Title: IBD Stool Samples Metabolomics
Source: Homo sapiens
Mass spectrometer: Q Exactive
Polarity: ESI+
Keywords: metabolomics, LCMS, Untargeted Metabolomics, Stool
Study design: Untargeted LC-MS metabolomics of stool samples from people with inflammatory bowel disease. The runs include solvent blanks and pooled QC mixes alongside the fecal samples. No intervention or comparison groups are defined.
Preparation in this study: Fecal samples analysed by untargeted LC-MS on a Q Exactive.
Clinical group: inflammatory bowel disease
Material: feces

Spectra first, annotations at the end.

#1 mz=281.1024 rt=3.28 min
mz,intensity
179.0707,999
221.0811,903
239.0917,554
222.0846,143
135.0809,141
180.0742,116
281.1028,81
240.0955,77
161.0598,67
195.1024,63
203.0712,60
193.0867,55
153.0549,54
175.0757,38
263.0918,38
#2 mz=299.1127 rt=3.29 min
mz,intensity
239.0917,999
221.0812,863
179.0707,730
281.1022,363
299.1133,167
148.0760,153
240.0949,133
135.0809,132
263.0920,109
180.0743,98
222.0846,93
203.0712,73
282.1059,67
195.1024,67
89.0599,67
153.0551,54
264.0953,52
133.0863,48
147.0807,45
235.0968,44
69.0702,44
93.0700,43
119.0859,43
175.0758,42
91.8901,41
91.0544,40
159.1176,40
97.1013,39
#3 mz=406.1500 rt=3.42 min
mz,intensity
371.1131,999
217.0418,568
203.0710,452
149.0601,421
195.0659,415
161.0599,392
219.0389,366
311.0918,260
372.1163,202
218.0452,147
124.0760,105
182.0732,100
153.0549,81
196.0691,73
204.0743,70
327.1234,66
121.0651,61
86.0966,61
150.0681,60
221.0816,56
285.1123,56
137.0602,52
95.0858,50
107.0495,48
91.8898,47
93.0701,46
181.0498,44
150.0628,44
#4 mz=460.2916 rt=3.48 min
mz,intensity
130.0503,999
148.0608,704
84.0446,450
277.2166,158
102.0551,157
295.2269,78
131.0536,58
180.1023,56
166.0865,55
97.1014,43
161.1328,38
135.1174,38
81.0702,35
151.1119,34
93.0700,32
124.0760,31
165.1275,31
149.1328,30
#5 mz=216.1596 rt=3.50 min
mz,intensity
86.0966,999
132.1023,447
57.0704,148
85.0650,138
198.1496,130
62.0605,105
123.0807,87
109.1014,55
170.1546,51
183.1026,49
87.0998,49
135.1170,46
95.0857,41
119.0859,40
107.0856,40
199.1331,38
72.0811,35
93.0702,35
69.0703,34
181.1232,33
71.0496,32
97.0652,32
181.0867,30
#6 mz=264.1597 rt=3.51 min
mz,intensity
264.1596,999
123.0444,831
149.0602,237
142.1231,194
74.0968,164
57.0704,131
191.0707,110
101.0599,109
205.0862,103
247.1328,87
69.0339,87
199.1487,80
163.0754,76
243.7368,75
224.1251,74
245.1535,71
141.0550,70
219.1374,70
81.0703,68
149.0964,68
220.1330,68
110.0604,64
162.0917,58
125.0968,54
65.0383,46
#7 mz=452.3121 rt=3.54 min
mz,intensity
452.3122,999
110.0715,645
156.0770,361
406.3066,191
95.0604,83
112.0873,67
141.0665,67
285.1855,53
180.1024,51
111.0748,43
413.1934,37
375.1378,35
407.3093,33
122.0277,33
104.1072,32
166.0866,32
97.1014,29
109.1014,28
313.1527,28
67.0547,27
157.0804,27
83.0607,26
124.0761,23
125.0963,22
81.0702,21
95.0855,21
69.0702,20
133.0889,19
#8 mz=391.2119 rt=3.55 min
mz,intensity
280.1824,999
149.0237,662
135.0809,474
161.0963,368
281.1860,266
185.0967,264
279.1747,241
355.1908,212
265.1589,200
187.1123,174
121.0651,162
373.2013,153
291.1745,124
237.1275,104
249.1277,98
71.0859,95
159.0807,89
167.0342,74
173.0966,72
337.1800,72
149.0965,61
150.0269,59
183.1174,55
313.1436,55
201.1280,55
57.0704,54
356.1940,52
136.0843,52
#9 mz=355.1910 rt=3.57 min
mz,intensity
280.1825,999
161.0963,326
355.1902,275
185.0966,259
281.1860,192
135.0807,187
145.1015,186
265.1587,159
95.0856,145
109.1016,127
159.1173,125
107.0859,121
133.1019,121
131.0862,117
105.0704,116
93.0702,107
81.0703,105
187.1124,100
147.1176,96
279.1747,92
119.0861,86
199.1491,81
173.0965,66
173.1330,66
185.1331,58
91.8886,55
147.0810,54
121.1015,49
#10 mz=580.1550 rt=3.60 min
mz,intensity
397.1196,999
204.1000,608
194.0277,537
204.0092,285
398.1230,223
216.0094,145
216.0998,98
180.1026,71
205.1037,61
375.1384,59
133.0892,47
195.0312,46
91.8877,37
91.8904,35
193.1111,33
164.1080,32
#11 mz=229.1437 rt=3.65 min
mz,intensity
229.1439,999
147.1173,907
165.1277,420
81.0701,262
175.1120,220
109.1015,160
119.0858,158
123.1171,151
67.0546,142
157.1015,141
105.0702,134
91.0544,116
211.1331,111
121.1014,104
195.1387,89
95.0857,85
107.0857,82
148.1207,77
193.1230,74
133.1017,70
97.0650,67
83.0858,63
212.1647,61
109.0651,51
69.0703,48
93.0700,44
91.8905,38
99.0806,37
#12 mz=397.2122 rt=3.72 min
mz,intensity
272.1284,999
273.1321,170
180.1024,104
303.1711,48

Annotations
1 (281.1024): The ion is C14H17O6+.
Assigned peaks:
- 135.0809: C9H11O+
- 153.0549: C8H9O3+
- 161.0598: C10H9O2+
- 179.0707: C10H11O3+
- 193.0867: C11H13O3+
- 195.1024: C11H15O3+
- 203.0712: C12H11O3+
- 221.0811: C12H13O4+
- 239.0917: C12H15O5+
- 281.1028: precursor
2 (299.1127): The ion is C14H19O7+.
Assigned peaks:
- 69.0702: C5H9+
- 89.0599: C4H9O2+
- 93.0700: C7H9+
- 119.0859: C9H11+
- 133.0863: C6H13O3+
- 135.0809: C9H11O+
- 147.0807: C10H11O+
- 153.0551: C8H9O3+
- 175.0758: C11H11O2+
- 179.0707: C10H11O3+
- 195.1024: C11H15O3+
- 203.0712: C12H11O3+
- 221.0812: C12H13O4+
- 235.0968: C13H15O4+
- 239.0917: C12H15O5+
- 263.0920: C14H15O5+
- 281.1022: C14H17O6+
- 299.1133: precursor
3 (406.1500): C20H24NO8+; most likely C20H20O8 as [M+NH4]+. No structure assigned.
Assigned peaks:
- 93.0701: C7H9+
- 95.0858: C7H11+
- 107.0495: C7H7O+
- 121.0651: C8H9O+
- 137.0602: C8H9O2+
- 149.0601: C9H9O2+
- 153.0549: C8H9O3+
- 161.0599: C10H9O2+
- 181.0498: C9H9O4+
- 182.0732: C13H10O+•
- 195.0659: C10H11O4+
- 203.0710: C12H11O3+
- 221.0816: C12H13O4+
- 285.1123: C17H17O4+
- 311.0918: C18H15O5+
- 327.1234: C19H19O5+
- 371.1131: C20H19O7+
4 (460.2916): C23H42NO8+; most likely C23H41NO8 as [M+H]+. No structure assigned.
Assigned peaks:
- 84.0446: C4H6NO+
- 97.1014: C7H13+
- 102.0551: C4H8NO2+
- 130.0503: C5H8NO3+
- 148.0608: C5H10NO4+
- 166.0865: C9H12NO2+
- 180.1023: C10H14NO2+
- 277.2166: C18H29O2+
- 295.2269: C18H31O3+
5 (216.1596): C11H22NO3+; most likely C11H21NO3 as [M+H]+. No structure assigned.
Assigned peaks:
- 57.0704: C4H9+
- 62.0605: C2H8NO+
- 85.0650: C5H9O+
- 86.0966: C5H12N+
- 95.0857: C7H11+
- 109.1014: C8H13+
- 119.0859: C9H11+
- 123.0807: C8H11O+
- 132.1023: C6H14NO2+
- 135.1170: C10H15+
- 170.1546: C10H20NO+
- 198.1496: C11H20NO2+
6 (264.1597): The ion is C15H22NO3+.
Assigned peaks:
- 57.0704: C4H9+
- 65.0383: C5H5+
- 69.0339: C4H5O+
- 74.0968: C4H12N+
- 81.0703: C6H9+
- 101.0599: C5H9O2+
- 110.0604: C6H8NO+
- 123.0444: C7H7O2+
- 125.0968: C8H13O+
- 141.0550: C7H9O3+
- 142.1231: C8H16NO+
- 149.0602: C9H9O2+
- 149.0964: C10H13O+
- 162.0917: C10H12NO+
- 163.0754: C10H11O2+
- 191.0707: C11H11O3+
- 205.0862: C12H13O3+
- 220.1330: C13H18NO2+
- 247.1328: C15H19O3+
- 264.1596: precursor
7 (452.3121): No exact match. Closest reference: FA 18:2 amide of histidine ([M+H]+ 418.3064), shifted by +34.0055 (+H2O2). That gives C24H41N3O5 ([M+H]+). The scaffold is a hypothesis.
Assigned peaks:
- 81.0702: C6H9+
- 83.0607: C4H7N2+
- 95.0604: C5H7N2+
- 95.0855: C7H11+
- 110.0715: C5H8N3+
- 112.0873: C5H10N3+
- 156.0770: C6H10N3O2+
- 406.3066: C23H40N3O3+
- 452.3122: precursor
8 (391.2119): The ion is C22H31O6+. Likely class: Steroids and steroid derivatives.
Assigned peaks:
- 57.0704: C4H9+
- 71.0859: C5H11+
- 121.0651: C8H9O+
- 135.0809: C9H11O+
- 149.0237: C8H5O3+
- 149.0965: C10H13O+
- 159.0807: C11H11O+
- 161.0963: C11H13O+
- 167.0342: C8H7O4+
- 173.0966: C12H13O+
- 183.1174: C14H15+
- 185.0967: C13H13O+
- 187.1123: C13H15O+
- 201.1280: C14H17O+
- 265.1589: C19H21O+
- 279.1747: C20H23O+
- 280.1824: C20H24O+•
- 291.1745: C21H23O+
- 313.1436: C19H21O4+
- 337.1800: C22H25O3+
- 355.1908: C22H27O4+
- 373.2013: C22H29O5+
9 (355.1910): Best ion formula, uncertain: C22H27O4+.
Assigned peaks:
- 81.0703: C6H9+
- 93.0702: C7H9+
- 95.0856: C7H11+
- 105.0704: C8H9+
- 107.0859: C8H11+
- 109.1016: C8H13+
- 119.0861: C9H11+
- 121.1015: C9H13+
- 131.0862: C10H11+
- 133.1019: C10H13+
- 135.0807: C9H11O+
- 145.1015: C11H13+
- 147.0810: C10H11O+
- 147.1176: C11H15+
- 159.1173: C12H15+
- 161.0963: C11H13O+
- 173.0965: C12H13O+
- 173.1330: C13H17+
- 185.0966: C13H13O+
- 185.1331: C14H17+
- 187.1124: C13H15O+
- 199.1491: C15H19+
- 265.1587: C19H21O+
- 279.1747: C20H23O+
- 280.1825: C20H24O+•
- 355.1902: precursor
10 (580.1550): Unassigned.
11 (229.1437): [M+H]+ of C12H20O4. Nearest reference: FA 12:2;O2; the fit is partial.
Assigned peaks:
- 67.0546: C5H7+
- 69.0703: C5H9+
- 81.0701: C6H9+
- 83.0858: C6H11+
- 91.0544: C7H7+
- 93.0700: C7H9+
- 95.0857: C7H11+
- 97.0650: C6H9O+
- 99.0806: C6H11O+
- 105.0702: C8H9+
- 107.0857: C8H11+
- 109.0651: C7H9O+
- 109.1015: C8H13+
- 119.0858: C9H11+
- 121.1014: C9H13+
- 123.1171: C9H15+
- 133.1017: C10H13+
- 147.1173: C11H15+
- 157.1015: C12H13+
- 165.1277: C11H17O+
- 175.1120: C12H15O+
- 193.1230: C12H17O2+
- 229.1439: precursor
12 (397.2122): The ion is C23H29N2O4+.
Assigned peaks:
- 180.1024: C10H14NO2+
- 272.1284: C16H18NO3+
- 303.1711: C17H23N2O3+
